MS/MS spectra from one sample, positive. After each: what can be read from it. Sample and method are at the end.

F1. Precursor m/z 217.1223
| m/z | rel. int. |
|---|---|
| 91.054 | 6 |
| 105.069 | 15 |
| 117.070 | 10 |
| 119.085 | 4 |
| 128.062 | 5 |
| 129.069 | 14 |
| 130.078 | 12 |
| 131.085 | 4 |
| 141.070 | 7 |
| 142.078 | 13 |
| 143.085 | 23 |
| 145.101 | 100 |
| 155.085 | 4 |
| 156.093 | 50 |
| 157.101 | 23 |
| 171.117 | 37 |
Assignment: The ion is C14H17O2+. Estimated probability 1.00. Observed at 463 s.
Peaks:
171.117 = C13H15+ (CH2O2 lost)
157.101 = C12H13+ (C2H4O2 lost)
156.093 = C12H12+•
155.085 = C12H11+ (C2H6O2 lost)
145.101 = C11H13+ (C3H4O2 lost)
143.085 = C11H11+ (C3H6O2 lost)
142.078 = C11H10+•
141.070 = C11H9+ (C3H8O2 lost)
131.085 = C10H11+ (C4H6O2 lost)
130.078 = C10H10+•
129.069 = C10H9+ (C4H8O2 lost)
119.085 = C9H11+ (C5H6O2 lost)
117.070 = C9H9+ (C5H8O2 lost)
105.069 = C8H9+ (C6H8O2 lost)
91.054 = C7H7+ (C7H10O2 lost)

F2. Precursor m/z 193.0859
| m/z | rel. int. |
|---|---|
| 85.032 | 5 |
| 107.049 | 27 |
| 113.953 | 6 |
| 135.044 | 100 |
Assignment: Ion C11H13O3+, likely [M+H]+ of C11H12O3; structure open. Estimated probability 0.91. Observed at 463 s.
Chance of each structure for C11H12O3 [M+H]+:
Piperonyl acetone, CC(=O)CCc1ccc2c(c1)OCO2: 0.37
Helional, CC(C=O)Cc1ccc2c(c1)OCO2: 0.07
something else: 0.56
Peaks:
135.044 = C8H7O2+ (C3H6O lost)
107.049 = C7H7O+ (C4H6O2 lost)

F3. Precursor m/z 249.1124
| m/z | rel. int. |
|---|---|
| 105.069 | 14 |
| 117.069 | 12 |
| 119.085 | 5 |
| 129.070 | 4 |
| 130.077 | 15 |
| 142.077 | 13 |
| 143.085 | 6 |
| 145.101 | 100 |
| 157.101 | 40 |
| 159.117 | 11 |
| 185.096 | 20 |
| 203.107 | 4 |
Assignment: Ion C14H17O4+, likely [M+H]+ of C14H16O4; structure open. Estimated probability 0.72. Observed at 463 s.
Peaks:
203.107 = C13H15O2+ (CH2O2 lost)
185.096 = C13H13O+ (CH2O2 + H2O lost)
159.117 = C12H15+ (C2H2O4 lost)
157.101 = C12H13+ (C2H4O4 lost)
145.101 = C11H13+ (C3H4O4 lost)
143.085 = C11H11+ (C3H6O4 lost)
142.077 = C11H10+•
130.077 = C10H10+•
129.070 = C10H9+ (C4H8O4 lost)
119.085 = C9H11+ (C5H6O4 lost)
117.069 = C9H9+ (C5H8O4 lost)
105.069 = C8H9+ (C6H8O4 lost)

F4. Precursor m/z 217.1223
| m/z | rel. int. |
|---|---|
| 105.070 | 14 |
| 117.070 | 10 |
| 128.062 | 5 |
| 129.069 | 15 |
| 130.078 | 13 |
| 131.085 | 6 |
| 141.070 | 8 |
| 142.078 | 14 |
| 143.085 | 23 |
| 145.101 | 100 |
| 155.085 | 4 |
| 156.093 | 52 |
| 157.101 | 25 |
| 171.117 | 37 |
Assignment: The ion is C14H17O2+. Estimated probability 1.00. Observed at 466 s.
Peaks:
171.117 = C13H15+ (CH2O2 lost)
157.101 = C12H13+ (C2H4O2 lost)
156.093 = C12H12+•
155.085 = C12H11+ (C2H6O2 lost)
145.101 = C11H13+ (C3H4O2 lost)
143.085 = C11H11+ (C3H6O2 lost)
142.078 = C11H10+•
141.070 = C11H9+ (C3H8O2 lost)
131.085 = C10H11+ (C4H6O2 lost)
130.078 = C10H10+•
129.069 = C10H9+ (C4H8O2 lost)
117.070 = C9H9+ (C5H8O2 lost)
105.070 = C8H9+ (C6H8O2 lost)

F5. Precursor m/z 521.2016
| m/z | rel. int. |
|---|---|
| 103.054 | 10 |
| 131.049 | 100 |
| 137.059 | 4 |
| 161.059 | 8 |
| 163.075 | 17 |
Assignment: The ion is C26H33O11+. Estimated probability 1.00. Observed at 467 s.
Peaks:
163.075 = C10H11O2+
161.059 = C10H9O2+
137.059 = C8H9O2+
131.049 = C9H7O+
103.054 = C8H7+

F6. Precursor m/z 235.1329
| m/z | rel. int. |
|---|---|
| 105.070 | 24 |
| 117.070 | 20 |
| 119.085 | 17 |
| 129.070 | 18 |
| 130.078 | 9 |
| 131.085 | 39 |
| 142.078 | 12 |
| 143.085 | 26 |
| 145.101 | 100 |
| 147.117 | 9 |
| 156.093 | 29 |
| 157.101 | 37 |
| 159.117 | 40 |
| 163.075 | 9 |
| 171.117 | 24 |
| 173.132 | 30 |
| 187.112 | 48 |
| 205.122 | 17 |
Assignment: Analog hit: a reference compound | C=C1C(=O)OC2C1CCC(C)C(CCC(=O)O)C2(C)O | [M+H-H2O]+ | delta -30.0106 | -CH2O. That gives C14H19O3+. The scaffold is a hypothesis. Observed at 472 s.
Peaks:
187.112 = C13H15O+ (CH4O2 lost)
173.132 = C13H17+ (CH2O3 lost)
171.117 = C13H15+ (CH2O2 + H2O lost)
159.117 = C12H15+ (C2H4O3 lost)
157.101 = C12H13+ (C2H6O3 lost)
156.093 = C12H12+•
147.117 = C11H15+ (C3H4O3 lost)
145.101 = C11H13+ (C3H6O3 lost)
143.085 = C11H11+ (C3H8O3 lost)
142.078 = C11H10+•
131.085 = C10H11+ (C4H8O3 lost)
129.070 = C10H9+ (C4H10O3 lost)
119.085 = C9H11+ (C5H8O3 lost)
117.070 = C9H9+ (C5H10O3 lost)
105.070 = C8H9+ (C6H10O3 lost)

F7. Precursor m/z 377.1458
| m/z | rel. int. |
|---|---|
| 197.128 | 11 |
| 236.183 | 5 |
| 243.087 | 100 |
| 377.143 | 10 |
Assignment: [M+H]+ of C17H20N4O6: Riboflavin, Cc1cc2nc3c(=O)[nH]c(=O)nc-3n(CC(O)C(O)C(O)CO)c2cc1C. Estimated probability 0.95. Observed at 476 s.
Chance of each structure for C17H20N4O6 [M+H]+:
Riboflavin, Cc1cc2nc3c(=O)[nH]c(=O)nc-3n(CC(O)C(O)C(O)CO)c2cc1C: 0.95
something else: 0.05
Peaks:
377.143 = precursor
243.087 = C12H11N4O2+ (*n1c2nc(=O)[nH]c(=O)c-2nc2cc(C)c(C)cc21)
197.128 = C10H17N2O2+ (C7H4N2O4 lost)

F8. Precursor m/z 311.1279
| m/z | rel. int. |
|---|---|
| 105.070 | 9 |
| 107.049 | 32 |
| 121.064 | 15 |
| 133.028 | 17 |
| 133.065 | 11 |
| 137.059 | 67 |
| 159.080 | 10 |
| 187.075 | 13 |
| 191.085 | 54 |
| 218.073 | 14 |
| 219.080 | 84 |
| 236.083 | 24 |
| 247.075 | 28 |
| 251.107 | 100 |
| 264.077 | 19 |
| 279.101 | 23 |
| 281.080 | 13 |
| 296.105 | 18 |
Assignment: The ion is C19H19O4+. Estimated probability 1.00. Observed at 494 s.
Peaks:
281.080 = C17H13O4+ (C2H6 lost)
279.101 = C18H15O3+ (CH4O lost)
264.077 = C17H12O3+•
251.107 = C17H15O2+ (C2H4O2 lost)
247.075 = C17H11O2+ (C2H8O2 lost)
236.083 = C16H12O2+•
219.080 = C16H11O+ (C3H8O3 lost)
218.073 = C16H10O+•
191.085 = C15H11+ (C4H8O4 lost)
187.075 = C12H11O2+ (C7H8O2 lost)
159.080 = C11H11O+ (C8H8O3 lost)
137.059 = C8H9O2+ (C11H10O2 lost)
133.065 = C9H9O+ (C10H10O3 lost)
133.028 = C8H5O2+ (C11H14O2 lost)
121.064 = C8H9O+ (C11H10O3 lost)
107.049 = C7H7O+
105.070 = C8H9+

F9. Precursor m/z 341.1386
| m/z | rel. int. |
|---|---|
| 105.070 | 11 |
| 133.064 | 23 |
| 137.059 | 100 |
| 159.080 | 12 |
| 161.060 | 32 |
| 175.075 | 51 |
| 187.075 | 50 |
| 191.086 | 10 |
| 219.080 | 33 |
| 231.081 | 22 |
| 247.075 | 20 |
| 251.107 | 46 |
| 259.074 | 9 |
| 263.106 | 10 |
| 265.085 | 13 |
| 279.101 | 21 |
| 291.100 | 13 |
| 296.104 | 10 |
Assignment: The ion is C20H21O5+. Estimated probability 1.00. Observed at 495 s.
Chance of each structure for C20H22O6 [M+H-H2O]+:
Dehydrodiconiferyl alcohol, COc1cc(C2Oc3c(OC)cc(C=CCO)cc3C2CO)ccc1O: 0.09
COc1cc(C2Oc3cc(C=CCO)cc(OC)c3C2CO)ccc1O: 0.03
something else: 0.88
Peaks:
291.100 = C19H15O3+ (CH6O2 lost)
279.101 = C18H15O3+ (C2H6O2 lost)
265.085 = C17H13O3+ (C3H8O2 lost)
263.106 = C18H15O2+ (C2H6O3 lost)
259.074 = C18H11O2+ (C2H10O3 lost)
251.107 = C17H15O2+ (C3H6O3 lost)
247.075 = C17H11O2+ (C3H10O3 lost)
219.080 = C16H11O+ (C4H10O4 lost)
191.086 = C15H11+ (C5H10O5 lost)
187.075 = C12H11O2+ (C8H10O3 lost)
175.075 = C11H11O2+ (C9H10O3 lost)
161.060 = C10H9O2+ (C10H12O3 lost)
159.080 = C11H11O+ (C9H10O4 lost)
137.059 = C8H9O2+
133.064 = C9H9O+
105.070 = C8H9+

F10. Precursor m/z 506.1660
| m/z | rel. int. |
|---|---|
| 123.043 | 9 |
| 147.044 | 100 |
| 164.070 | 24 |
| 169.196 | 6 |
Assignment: The ion is C24H28NO11+. Estimated probability 0.99. Observed at 496 s.
Peaks:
164.070 = C9H10NO2+
147.044 = C9H7O2+
123.043 = C7H7O2+

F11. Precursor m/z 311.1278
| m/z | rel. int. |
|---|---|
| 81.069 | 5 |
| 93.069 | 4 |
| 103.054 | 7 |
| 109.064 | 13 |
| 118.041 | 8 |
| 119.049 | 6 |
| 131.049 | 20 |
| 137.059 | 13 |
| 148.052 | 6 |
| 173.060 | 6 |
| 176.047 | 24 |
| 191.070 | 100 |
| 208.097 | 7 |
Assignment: The ion is C19H19O4+. Estimated probability 0.95. Observed at 498 s.
Peaks:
191.070 = C11H11O3+ (C8H8O lost)
176.047 = C10H8O3+•
173.060 = C11H9O2+ (C8H10O2 lost)
137.059 = C8H9O2+ (C11H10O2 lost)
131.049 = C9H7O+ (C10H12O3 lost)
119.049 = C8H7O+ (C11H12O3 lost)
109.064 = C7H9O+
103.054 = C8H7+
93.069 = C7H9+
81.069 = C6H9+

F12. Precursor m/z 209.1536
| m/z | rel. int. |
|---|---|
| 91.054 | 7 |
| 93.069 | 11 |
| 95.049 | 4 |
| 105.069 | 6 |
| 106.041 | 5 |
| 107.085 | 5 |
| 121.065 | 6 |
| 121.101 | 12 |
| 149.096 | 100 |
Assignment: The ion is C13H21O2+. Estimated probability 1.00. Observed at 502 s.
Peaks:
149.096 = C10H13O+ (C3H8O lost)
121.101 = C9H13+ (C4H8O2 lost)
121.065 = C8H9O+ (C5H12O lost)
107.085 = C8H11+ (C5H10O2 lost)
105.069 = C8H9+ (C5H12O2 lost)
95.049 = C6H7O+ (C7H14O lost)
93.069 = C7H9+ (C6H12O2 lost)
91.054 = C7H7+ (C6H14O2 lost)

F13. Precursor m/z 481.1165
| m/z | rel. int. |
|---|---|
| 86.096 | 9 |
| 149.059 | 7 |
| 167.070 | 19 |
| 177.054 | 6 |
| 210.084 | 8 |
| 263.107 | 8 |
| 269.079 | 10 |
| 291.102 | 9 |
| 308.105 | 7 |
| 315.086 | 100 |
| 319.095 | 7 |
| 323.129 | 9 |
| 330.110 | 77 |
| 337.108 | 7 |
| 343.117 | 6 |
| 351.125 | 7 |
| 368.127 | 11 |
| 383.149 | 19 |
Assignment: Unknown. Observed at 505 s.

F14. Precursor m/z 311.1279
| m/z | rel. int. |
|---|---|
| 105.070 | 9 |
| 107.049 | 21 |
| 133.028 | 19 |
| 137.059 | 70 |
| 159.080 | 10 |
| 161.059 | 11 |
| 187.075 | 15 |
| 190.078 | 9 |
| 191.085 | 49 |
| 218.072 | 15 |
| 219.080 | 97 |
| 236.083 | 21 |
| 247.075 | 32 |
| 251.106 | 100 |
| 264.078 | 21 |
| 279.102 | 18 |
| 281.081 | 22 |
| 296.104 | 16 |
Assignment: The ion is C19H19O4+. Estimated probability 1.00. Observed at 506 s.
Peaks:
281.081 = C17H13O4+ (C2H6 lost)
264.078 = C17H12O3+•
251.106 = C17H15O2+ (C2H4O2 lost)
247.075 = C17H11O2+ (C2H8O2 lost)
236.083 = C16H12O2+•
219.080 = C16H11O+ (C3H8O3 lost)
218.072 = C16H10O+•
191.085 = C15H11+ (C4H8O4 lost)
187.075 = C12H11O2+ (C7H8O2 lost)
161.059 = C10H9O2+ (C9H10O2 lost)
159.080 = C11H11O+ (C8H8O3 lost)
137.059 = C8H9O2+ (C11H10O2 lost)
133.028 = C8H5O2+ (C11H14O2 lost)
107.049 = C7H7O+
105.070 = C8H9+

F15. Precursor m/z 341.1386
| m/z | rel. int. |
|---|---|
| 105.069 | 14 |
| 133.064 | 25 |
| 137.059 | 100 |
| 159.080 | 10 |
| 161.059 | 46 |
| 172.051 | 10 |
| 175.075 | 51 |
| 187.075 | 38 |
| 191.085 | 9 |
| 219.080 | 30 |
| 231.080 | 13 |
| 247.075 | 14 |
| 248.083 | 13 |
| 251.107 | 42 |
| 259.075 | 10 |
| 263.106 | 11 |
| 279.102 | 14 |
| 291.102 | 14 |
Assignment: The ion is C20H21O5+. Estimated probability 1.00. Observed at 506 s.
Peaks:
263.106 = C18H15O2+ (C2H6O3 lost)
259.075 = C18H11O2+ (C2H10O3 lost)
251.107 = C17H15O2+ (C3H6O3 lost)
248.083 = C17H12O2+•
247.075 = C17H11O2+ (C3H10O3 lost)
231.080 = C17H11O+ (C3H10O4 lost)
219.080 = C16H11O+ (C4H10O4 lost)
191.085 = C15H11+ (C5H10O5 lost)
187.075 = C12H11O2+ (C8H10O3 lost)
175.075 = C11H11O2+ (C9H10O3 lost)
161.059 = C10H9O2+ (C10H12O3 lost)
159.080 = C11H11O+ (C9H10O4 lost)
137.059 = C8H9O2+
133.064 = C9H9O+
105.069 = C8H9+

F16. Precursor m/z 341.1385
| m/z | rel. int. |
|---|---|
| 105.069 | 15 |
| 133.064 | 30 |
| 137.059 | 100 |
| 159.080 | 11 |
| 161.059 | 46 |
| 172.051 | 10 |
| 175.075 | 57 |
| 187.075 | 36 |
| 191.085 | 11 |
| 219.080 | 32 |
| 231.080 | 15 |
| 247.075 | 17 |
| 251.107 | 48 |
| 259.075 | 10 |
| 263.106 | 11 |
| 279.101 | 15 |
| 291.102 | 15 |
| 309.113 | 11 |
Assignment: The ion is C20H21O5+. Estimated probability 1.00. Observed at 510 s.
Chance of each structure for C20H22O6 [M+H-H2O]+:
Dehydrodiconiferyl alcohol, COc1cc(C2Oc3c(OC)cc(C=CCO)cc3C2CO)ccc1O: 0.09
COc1cc(C2Oc3cc(C=CCO)cc(OC)c3C2CO)ccc1O: 0.03
something else: 0.88
Peaks:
291.102 = C19H15O3+ (CH6O2 lost)
279.101 = C18H15O3+ (C2H6O2 lost)
263.106 = C18H15O2+ (C2H6O3 lost)
259.075 = C18H11O2+ (C2H10O3 lost)
251.107 = C17H15O2+ (C3H6O3 lost)
247.075 = C17H11O2+ (C3H10O3 lost)
231.080 = C17H11O+ (C3H10O4 lost)
219.080 = C16H11O+ (C4H10O4 lost)
191.085 = C15H11+ (C5H10O5 lost)
187.075 = C12H11O2+ (C8H10O3 lost)
175.075 = C11H11O2+ (C9H10O3 lost)
172.051 = C11H8O2+•
161.059 = C10H9O2+ (C10H12O3 lost)
159.080 = C11H11O+ (C9H10O4 lost)
137.059 = C8H9O2+
133.064 = C9H9O+
105.069 = C8H9+

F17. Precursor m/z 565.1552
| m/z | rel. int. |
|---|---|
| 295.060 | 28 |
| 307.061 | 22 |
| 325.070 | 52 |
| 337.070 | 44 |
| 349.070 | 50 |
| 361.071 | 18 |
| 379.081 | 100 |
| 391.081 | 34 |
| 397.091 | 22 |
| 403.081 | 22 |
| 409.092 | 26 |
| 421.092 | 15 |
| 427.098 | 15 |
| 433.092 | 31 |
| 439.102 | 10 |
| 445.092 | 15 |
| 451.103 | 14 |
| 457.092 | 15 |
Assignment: [M+H]+, C26H28O14, O=c1cc(-c2ccc(O)cc2)oc2c(C3OC(CO)C(O)C(O)C3O)c(O)c(C3OCC(O)C(O)C3O)c(O)c12, Isoschaftoside [level 2]. Observed at 511 s.
Peaks:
397.091 = C21H17O8+ (C5H12O6 lost)
337.070 = C19H13O6+
325.070 = C18H13O6+
295.060 = C17H11O5+

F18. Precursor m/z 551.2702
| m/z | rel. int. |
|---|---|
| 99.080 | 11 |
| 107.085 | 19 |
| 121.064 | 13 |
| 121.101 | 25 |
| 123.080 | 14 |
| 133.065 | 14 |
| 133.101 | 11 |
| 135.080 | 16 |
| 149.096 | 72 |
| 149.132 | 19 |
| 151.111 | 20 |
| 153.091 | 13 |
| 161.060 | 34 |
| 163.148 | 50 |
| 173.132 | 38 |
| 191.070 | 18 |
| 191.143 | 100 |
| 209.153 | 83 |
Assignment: Ion C25H43O13+, likely [M+H]+ of C25H42O13; structure open. Estimated probability 0.97. Observed at 512 s.
Peaks:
209.153 = C13H21O2+
191.143 = C13H19O+
191.070 = C11H11O3+
173.132 = C13H17+
163.148 = C12H19+
161.060 = C10H9O2+
153.091 = C9H13O2+
151.111 = C10H15O+
149.132 = C11H17+
149.096 = C10H13O+
135.080 = C9H11O+
133.101 = C10H13+
133.065 = C9H9O+
123.080 = C8H11O+
121.101 = C9H13+
121.064 = C8H9O+
107.085 = C8H11+
99.080 = C6H11O+

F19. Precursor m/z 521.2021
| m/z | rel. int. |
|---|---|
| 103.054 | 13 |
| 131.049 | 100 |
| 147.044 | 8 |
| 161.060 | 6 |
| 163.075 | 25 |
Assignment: The ion is C26H33O11+. Estimated probability 1.00. Observed at 512 s.
Peaks:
163.075 = C10H11O2+
161.060 = C10H9O2+
147.044 = C9H7O2+
131.049 = C9H7O+
103.054 = C8H7+

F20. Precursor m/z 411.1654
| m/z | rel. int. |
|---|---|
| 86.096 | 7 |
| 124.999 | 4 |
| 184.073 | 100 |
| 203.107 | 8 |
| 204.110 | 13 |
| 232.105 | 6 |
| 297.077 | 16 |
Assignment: No confident match or formula. Observed at 512 s.

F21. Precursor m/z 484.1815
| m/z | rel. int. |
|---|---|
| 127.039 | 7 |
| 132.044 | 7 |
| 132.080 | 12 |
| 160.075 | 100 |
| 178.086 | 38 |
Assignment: The ion is C22H30NO11+. Estimated probability 0.99. Observed at 512 s.
Peaks:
178.086 = C10H12NO2+
160.075 = C10H10NO+
132.080 = C9H10N+
132.044 = C8H6NO+
127.039 = C6H7O3+

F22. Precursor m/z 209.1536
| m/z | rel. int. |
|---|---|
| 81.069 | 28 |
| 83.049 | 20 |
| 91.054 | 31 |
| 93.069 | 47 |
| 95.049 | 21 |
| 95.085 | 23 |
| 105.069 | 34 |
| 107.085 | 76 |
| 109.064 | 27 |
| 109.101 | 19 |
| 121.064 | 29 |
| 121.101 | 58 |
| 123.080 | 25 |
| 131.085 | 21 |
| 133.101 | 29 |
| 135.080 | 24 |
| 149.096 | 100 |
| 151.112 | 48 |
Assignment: The ion is C13H21O2+. Estimated probability 1.00. Observed at 513 s.
Peaks:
151.112 = C10H15O+ (C3H6O lost)
149.096 = C10H13O+ (C3H8O lost)
135.080 = C9H11O+ (C4H10O lost)
133.101 = C10H13+ (C3H8O2 lost)
131.085 = C10H11+ (C3H10O2 lost)
123.080 = C8H11O+ (C5H10O lost)
121.101 = C9H13+ (C4H8O2 lost)
121.064 = C8H9O+ (C5H12O lost)
109.101 = C8H13+ (C5H8O2 lost)
109.064 = C7H9O+ (C6H12O lost)
107.085 = C8H11+ (C5H10O2 lost)
105.069 = C8H9+ (C5H12O2 lost)
95.085 = C7H11+ (C6H10O2 lost)
95.049 = C6H7O+ (C7H14O lost)
93.069 = C7H9+ (C6H12O2 lost)
91.054 = C7H7+ (C6H14O2 lost)
83.049 = C5H7O+ (C8H14O lost)
81.069 = C6H9+ (C7H12O2 lost)

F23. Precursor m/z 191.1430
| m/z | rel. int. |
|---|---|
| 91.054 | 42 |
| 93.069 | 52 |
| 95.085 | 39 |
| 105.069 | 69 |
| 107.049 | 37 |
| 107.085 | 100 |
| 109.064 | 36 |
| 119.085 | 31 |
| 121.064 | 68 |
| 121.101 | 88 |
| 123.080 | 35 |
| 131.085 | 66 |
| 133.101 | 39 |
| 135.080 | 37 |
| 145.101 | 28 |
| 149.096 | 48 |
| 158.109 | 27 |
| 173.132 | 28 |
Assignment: The ion is C13H19O+. Estimated probability 1.00. Observed at 514 s.
Peaks:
173.132 = C13H17+ (H2O lost)
158.109 = C12H14+•
149.096 = C10H13O+ (C3H6 lost)
145.101 = C11H13+ (C2H6O lost)
135.080 = C9H11O+ (C4H8 lost)
133.101 = C10H13+ (C3H6O lost)
131.085 = C10H11+ (C3H8O lost)
123.080 = C8H11O+ (C5H8 lost)
121.101 = C9H13+ (C4H6O lost)
121.064 = C8H9O+ (C5H10 lost)
119.085 = C9H11+ (C4H8O lost)
109.064 = C7H9O+ (C6H10 lost)
107.085 = C8H11+ (C5H8O lost)
107.049 = C7H7O+ (C6H12 lost)
105.069 = C8H9+ (C5H10O lost)
95.085 = C7H11+ (C6H8O lost)
93.069 = C7H9+ (C6H10O lost)
91.054 = C7H7+ (C6H12O lost)

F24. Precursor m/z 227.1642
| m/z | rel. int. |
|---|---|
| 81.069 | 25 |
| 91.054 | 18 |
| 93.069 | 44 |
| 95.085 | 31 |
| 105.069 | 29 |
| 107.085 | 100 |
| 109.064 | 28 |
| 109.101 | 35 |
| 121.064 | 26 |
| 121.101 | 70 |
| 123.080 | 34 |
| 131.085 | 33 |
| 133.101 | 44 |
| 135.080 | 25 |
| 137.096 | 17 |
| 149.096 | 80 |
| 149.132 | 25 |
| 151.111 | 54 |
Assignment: Ion C13H23O3+, likely [M+H]+ of C13H22O3; structure open. Estimated probability 0.98. Observed at 514 s.
Peaks:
151.111 = C10H15O+ (C3H8O2 lost)
149.132 = C11H17+ (C2H6O3 lost)
149.096 = C10H13O+ (C3H10O2 lost)
137.096 = C9H13O+ (C4H10O2 lost)
133.101 = C10H13+ (C3H10O3 lost)
131.085 = C10H11+ (C3H12O3 lost)
123.080 = C8H11O+ (C5H12O2 lost)
121.101 = C9H13+ (C4H10O3 lost)
121.064 = C8H9O+ (C5H14O2 lost)
109.101 = C8H13+ (C5H10O3 lost)
109.064 = C7H9O+ (C6H14O2 lost)
107.085 = C8H11+ (C5H12O3 lost)
105.069 = C8H9+ (C5H14O3 lost)
95.085 = C7H11+ (C6H12O3 lost)
93.069 = C7H9+ (C6H14O3 lost)
91.054 = C7H7+ (C6H16O3 lost)
81.069 = C6H9+ (C7H14O3 lost)

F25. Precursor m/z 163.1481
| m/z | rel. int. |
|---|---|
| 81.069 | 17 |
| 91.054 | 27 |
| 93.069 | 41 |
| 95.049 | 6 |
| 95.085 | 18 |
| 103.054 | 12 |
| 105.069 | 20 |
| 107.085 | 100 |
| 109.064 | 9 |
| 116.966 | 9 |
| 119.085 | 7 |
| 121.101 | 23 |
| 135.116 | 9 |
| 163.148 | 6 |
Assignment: The ion is C12H19+. Estimated probability 1.00. Observed at 515 s.
Peaks:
163.148 = precursor
135.116 = C10H15+ (C2H4 lost)
121.101 = C9H13+ (C3H6 lost)
119.085 = C9H11+ (C3H8 lost)
107.085 = C8H11+ (C4H8 lost)
105.069 = C8H9+ (C4H10 lost)
95.085 = C7H11+ (C5H8 lost)
93.069 = C7H9+ (C5H10 lost)
91.054 = C7H7+ (C5H12 lost)
81.069 = C6H9+ (C6H10 lost)

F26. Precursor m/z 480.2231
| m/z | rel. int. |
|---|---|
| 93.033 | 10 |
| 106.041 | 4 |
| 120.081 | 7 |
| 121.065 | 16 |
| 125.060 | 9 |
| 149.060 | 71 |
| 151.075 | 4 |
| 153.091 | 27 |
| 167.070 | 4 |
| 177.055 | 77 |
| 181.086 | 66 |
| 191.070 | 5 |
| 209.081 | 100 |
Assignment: Ion C24H34NO9+, likely [M+NH4]+ of C24H30O9; structure open. Estimated probability 0.97. Observed at 515 s.
Peaks:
209.081 = C11H13O4+
191.070 = C11H11O3+
181.086 = C10H13O3+
177.055 = C10H9O3+
167.070 = C9H11O3+
153.091 = C9H13O2+
151.075 = C9H11O2+
149.060 = C9H9O2+
125.060 = C7H9O2+
121.065 = C8H9O+
93.033 = C6H5O+

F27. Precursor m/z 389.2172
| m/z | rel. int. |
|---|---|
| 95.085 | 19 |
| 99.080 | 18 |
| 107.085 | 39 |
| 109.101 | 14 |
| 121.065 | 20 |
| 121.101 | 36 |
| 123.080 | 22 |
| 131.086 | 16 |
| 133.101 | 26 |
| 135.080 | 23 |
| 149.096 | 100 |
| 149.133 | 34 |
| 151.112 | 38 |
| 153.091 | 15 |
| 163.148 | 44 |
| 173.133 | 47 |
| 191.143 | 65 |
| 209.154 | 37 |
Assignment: Ion C19H33O8+, likely [M+H]+ of C19H32O8; structure open. Estimated probability 0.97. Observed at 518 s.
Peaks:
209.154 = C13H21O2+ (C6H12O6 lost)
191.143 = C13H19O+ (C6H14O7 lost)
173.133 = C13H17+
163.148 = C12H19+
153.091 = C9H13O2+
151.112 = C10H15O+
149.133 = C11H17+
149.096 = C10H13O+
135.080 = C9H11O+
133.101 = C10H13+
131.086 = C10H11+
123.080 = C8H11O+
121.101 = C9H13+
121.065 = C8H9O+
109.101 = C8H13+
107.085 = C8H11+
99.080 = C6H11O+
95.085 = C7H11+

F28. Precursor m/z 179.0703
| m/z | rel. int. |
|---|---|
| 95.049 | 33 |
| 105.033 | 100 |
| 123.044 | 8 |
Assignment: The ion is C10H11O3+. Estimated probability 1.00. Observed at 520 s.
Peaks:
123.044 = C7H7O2+ (C3H4O lost)
105.033 = C7H5O+ (C3H6O2 lost)
95.049 = C6H7O+ (C4H4O2 lost)

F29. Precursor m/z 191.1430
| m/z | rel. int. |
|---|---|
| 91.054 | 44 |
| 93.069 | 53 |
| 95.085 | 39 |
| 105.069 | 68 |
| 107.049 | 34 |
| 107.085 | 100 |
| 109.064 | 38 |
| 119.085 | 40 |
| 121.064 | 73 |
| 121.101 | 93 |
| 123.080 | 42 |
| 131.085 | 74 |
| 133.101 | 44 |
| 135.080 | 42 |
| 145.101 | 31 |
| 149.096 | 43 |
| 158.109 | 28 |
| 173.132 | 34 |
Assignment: The ion is C13H19O+. Possibly formed in the source. Estimated probability 1.00. Observed at 521 s.
Peaks:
173.132 = C13H17+ (H2O lost)
158.109 = C12H14+•
149.096 = C10H13O+ (C3H6 lost)
145.101 = C11H13+ (C2H6O lost)
135.080 = C9H11O+ (C4H8 lost)
133.101 = C10H13+ (C3H6O lost)
131.085 = C10H11+ (C3H8O lost)
123.080 = C8H11O+ (C5H8 lost)
121.101 = C9H13+ (C4H6O lost)
121.064 = C8H9O+ (C5H10 lost)
119.085 = C9H11+ (C4H8O lost)
109.064 = C7H9O+ (C6H10 lost)
107.085 = C8H11+ (C5H8O lost)
107.049 = C7H7O+ (C6H12 lost)
105.069 = C8H9+ (C5H10O lost)
95.085 = C7H11+ (C6H8O lost)
93.069 = C7H9+ (C6H10O lost)
91.054 = C7H7+ (C6H12O lost)

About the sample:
Organism: Sorghum bicolor
MS platform: Orbitrap Fusion
Method: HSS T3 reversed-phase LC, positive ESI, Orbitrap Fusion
Material: root
Strain: accession PI29
Title: Sorghum Root Metabolomics
